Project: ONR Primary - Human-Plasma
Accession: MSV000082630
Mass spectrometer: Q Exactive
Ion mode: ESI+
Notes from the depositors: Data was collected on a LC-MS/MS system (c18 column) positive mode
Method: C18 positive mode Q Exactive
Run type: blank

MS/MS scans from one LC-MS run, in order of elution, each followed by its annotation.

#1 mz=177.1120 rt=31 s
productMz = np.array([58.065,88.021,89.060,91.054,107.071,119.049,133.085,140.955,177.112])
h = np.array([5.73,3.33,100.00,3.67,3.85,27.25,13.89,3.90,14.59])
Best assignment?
Composition C8H17O4+; not identified further.
Peaks:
  89.060: C4H9O2+
  133.085: C6H13O3+
  177.112: C8H17O4+ (precursor)

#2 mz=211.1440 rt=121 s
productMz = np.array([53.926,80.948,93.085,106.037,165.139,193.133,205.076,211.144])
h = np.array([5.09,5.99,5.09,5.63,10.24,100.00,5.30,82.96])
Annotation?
Likely formula C11H18N2O2 ([M+H]+, ion C11H19N2O2+).
Peaks:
  165.139: C10H17N2+
  193.133: C11H17N2O+
  211.144: C11H19N2O2+ (precursor)

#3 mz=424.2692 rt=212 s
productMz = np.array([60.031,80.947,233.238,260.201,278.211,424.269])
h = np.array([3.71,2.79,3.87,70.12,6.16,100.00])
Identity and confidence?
Composition C23H38NO6+; not identified further.
Peaks:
  260.201: C17H26NO+
  278.211: C17H28NO2+
  424.269: C23H38NO6+ (precursor)

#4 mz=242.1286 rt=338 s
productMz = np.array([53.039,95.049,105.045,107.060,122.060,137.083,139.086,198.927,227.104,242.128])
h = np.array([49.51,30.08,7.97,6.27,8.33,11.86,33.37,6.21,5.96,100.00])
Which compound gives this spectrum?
Likely formula C14H15N3O ([M+H]+, ion C14H16N3O+).
Peaks:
  53.039: C4H5+
  95.049: C6H7O+
  105.045: C6H5N2+
  107.060: C6H7N2+
  122.060: C7H8NO+
  137.083: C8H11NO+•
  139.086: C7H11N2O+
  242.128: C14H16N3O+ (precursor)

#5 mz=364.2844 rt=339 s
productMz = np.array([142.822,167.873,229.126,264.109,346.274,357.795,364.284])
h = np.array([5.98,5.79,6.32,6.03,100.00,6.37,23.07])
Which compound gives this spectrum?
Composition C22H38NO3+; not identified further.
Peaks:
  346.274: C22H36NO2+
  364.284: C22H38NO3+ (precursor)

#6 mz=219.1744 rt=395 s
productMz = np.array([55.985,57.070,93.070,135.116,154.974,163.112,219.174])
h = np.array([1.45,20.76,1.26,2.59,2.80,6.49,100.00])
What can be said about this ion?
Composition C15H23O+; not identified further.
Peaks:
  57.070: C4H9+
  93.070: C7H9+
  135.116: C10H15+
  163.112: C11H15O+
  219.174: C15H23O+ (precursor)
